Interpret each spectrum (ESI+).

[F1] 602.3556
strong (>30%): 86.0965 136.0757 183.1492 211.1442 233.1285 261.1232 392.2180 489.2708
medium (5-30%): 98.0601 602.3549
Ion C31H48N5O7+, likely [M+H]+ of C31H47N5O7; structure open. Eluted at 2.8 min.
Fragment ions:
  602.3549 C31H48N5O7+ precursor
  489.2708 C25H37N4O6+
  392.2180 C20H30N3O5+
  261.1232 C14H17N2O3+
  233.1285 C13H17N2O2+
  211.1442 C11H19N2O2+
  183.1492 C10H19N2O+
  136.0757 C8H10NO+
  98.0601 C5H8NO+
  86.0965 C5H12N+

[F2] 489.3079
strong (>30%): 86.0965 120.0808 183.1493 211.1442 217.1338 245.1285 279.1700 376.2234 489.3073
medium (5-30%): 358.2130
Ion C26H41N4O5+, likely [M+H]+ of C26H40N4O5; structure open. Eluted at 3.2 min.
Fragment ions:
  489.3073 C26H41N4O5+ precursor
  376.2234 C20H30N3O4+
  358.2130 C20H28N3O3+
  279.1700 C15H23N2O3+
  245.1285 C14H17N2O2+
  217.1338 C13H17N2O+
  211.1442 C11H19N2O2+
  183.1493 C10H19N2O+
  120.0808 C8H10N+
  86.0965 C5H12N+

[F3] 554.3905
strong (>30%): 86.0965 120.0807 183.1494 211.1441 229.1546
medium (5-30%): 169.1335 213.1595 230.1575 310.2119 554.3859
Ion C28H52N5O6+, likely [M+H]+ of C28H51N5O6; structure open. Likely class: Polypeptides. Eluted at 3.1 min.
Fragment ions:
  554.3859 C28H52N5O6+ precursor
  310.2119 C16H28N3O3+
  229.1546 C11H21N2O3+
  213.1595 C11H21N2O2+
  211.1441 C11H19N2O2+
  183.1494 C10H19N2O+
  169.1335 C9H17N2O+
  120.0807 C8H10N+
  86.0965 C5H12N+

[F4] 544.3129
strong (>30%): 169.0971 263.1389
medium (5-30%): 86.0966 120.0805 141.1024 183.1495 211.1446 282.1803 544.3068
Ion formula C28H42N5O6+; adduct and structure open. Eluted at 2.9 min.
Fragment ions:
  544.3068 C28H42N5O6+ precursor
  282.1803 C14H24N3O3+
  263.1389 C14H19N2O3+
  211.1446 C11H19N2O2+
  183.1495 C10H19N2O+
  169.0971 C8H13N2O2+
  141.1024 C7H13N2O+
  120.0805 C8H10N+
  86.0966 C5H12N+

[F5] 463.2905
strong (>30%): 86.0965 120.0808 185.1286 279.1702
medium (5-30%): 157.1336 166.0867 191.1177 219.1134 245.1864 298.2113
Ion C24H39N4O5+, likely [M+H]+ of C24H38N4O5; structure open. Likely class: Polypeptides. Eluted at 3.1 min.
Fragment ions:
  298.2113 C15H28N3O3+
  279.1702 C15H23N2O3+
  245.1864 C12H25N2O3+
  219.1134 C12H15N2O2+
  191.1177 C11H15N2O+
  185.1286 C9H17N2O2+
  166.0867 C9H12NO2+
  157.1336 C8H17N2O+
  120.0808 C8H10N+
  86.0965 C5H12N+

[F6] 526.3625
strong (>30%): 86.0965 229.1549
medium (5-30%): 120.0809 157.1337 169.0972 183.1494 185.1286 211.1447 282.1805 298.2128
Ion C26H48N5O6+, likely [M+H]+ of C26H47N5O6; structure open. Eluted at 3.0 min.
Fragment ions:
  298.2128 C15H28N3O3+
  282.1805 C14H24N3O3+
  229.1549 C11H21N2O3+
  211.1447 C11H19N2O2+
  185.1286 C9H17N2O2+
  183.1494 C10H19N2O+
  169.0972 C8H13N2O2+
  157.1337 C8H17N2O+
  120.0809 C8H10N+
  86.0965 C5H12N+

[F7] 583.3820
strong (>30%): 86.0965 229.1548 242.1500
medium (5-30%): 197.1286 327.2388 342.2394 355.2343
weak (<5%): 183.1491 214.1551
Ion C28H51N6O7+, likely [M+H]+ of C28H50N6O7; structure open. Likely class: Polypeptides. Eluted at 3.0 min.
Fragment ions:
  355.2343 C17H31N4O4+
  342.2394 C17H32N3O4+
  327.2388 C16H31N4O3+
  242.1500 C11H20N3O3+
  229.1548 C11H21N2O3+
  214.1551 C10H20N3O2+
  197.1286 C10H17N2O2+
  86.0965 C5H12N+

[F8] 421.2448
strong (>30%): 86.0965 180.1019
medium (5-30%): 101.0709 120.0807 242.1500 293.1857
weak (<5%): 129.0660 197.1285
Ion C21H33N4O5+, likely [M+H]+ of C21H32N4O5; structure open. Eluted at 3.0 min.
Fragment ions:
  293.1857 C16H25N2O3+
  242.1500 C11H20N3O3+
  197.1285 C10H17N2O2+
  180.1019 C10H14NO2+
  129.0660 C5H9N2O2+
  120.0807 C8H10N+
  101.0709 C4H9N2O+
  86.0965 C5H12N+

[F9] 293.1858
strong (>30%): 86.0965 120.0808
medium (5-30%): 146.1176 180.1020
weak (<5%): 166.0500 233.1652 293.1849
Ion C16H25N2O3+, likely [M+H]+ of C16H24N2O3; structure open. Eluted at 2.8 min.
Chance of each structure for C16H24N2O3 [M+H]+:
  46% COC(=O)C(CC(C)C)NC(=O)C(N)Cc1ccccc1
  7% COC(=O)C(Cc1ccccc1)NC(=O)C(N)CC(C)C
  3% CCC(C)C(NC(=O)C(N)Cc1ccccc1)C(=O)OC (in silico)
  44% something else
Fragment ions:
  293.1849 C16H25N2O3+ precursor
  180.1020 C10H14NO2+
  166.0500 C8H8NO3+
  146.1176 C7H16NO2+
  120.0808 C8H10N+
  86.0965 C5H12N+

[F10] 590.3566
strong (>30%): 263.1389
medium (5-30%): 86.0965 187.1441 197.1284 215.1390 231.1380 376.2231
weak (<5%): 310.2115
Ion C30H48N5O7+, likely [M+H]+ of C30H47N5O7; structure open. Eluted at 3.2 min.
Fragment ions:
  376.2231 C20H30N3O4+
  263.1389 C14H19N2O3+
  231.1380 C15H19O2+
  215.1390 C10H19N2O3+
  197.1284 C10H17N2O2+
  187.1441 C9H19N2O2+
  86.0965 C5H12N+

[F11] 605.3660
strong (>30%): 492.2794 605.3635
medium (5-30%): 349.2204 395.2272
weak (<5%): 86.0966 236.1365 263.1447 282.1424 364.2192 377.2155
No confident match or formula. Eluted at 3.1 min.

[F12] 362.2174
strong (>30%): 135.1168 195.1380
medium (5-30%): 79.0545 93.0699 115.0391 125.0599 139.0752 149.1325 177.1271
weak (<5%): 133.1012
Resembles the [M+NH4]+ spectrum of 2-[2-[(Z)-pent-2-enyl]-3-[3,4,5-trihydroxy-6-(hydroxymethyl)oxan-2-yl]oxycyclopentyl]acetic acid (CCC=CCC1C(CC(=O)O)CCC1OC1OC(CO)C(O)C(O)C1O, m/z 392.2279); the precursor differs by -CH2O. So [M+NH4]+ of C17H28O7. The scaffold is a hypothesis. Eluted at 3.1 min.
Fragment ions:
  195.1380 C12H19O2+
  177.1271 C12H17O+
  149.1325 C11H17+
  139.0752 C8H11O2+
  135.1168 C10H15+
  133.1012 C10H13+
  125.0599 C7H9O2+
  115.0391 C5H7O3+
  93.0699 C7H9+
  79.0545 C6H7+

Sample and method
Species: Zea mays
Acquired on: Q-Exactive
Preparation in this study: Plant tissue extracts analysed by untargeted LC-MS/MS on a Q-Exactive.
Sample metadata: material: seed; treatment: uninoculated control; time: time point T2
Title: Corn Time Laps II
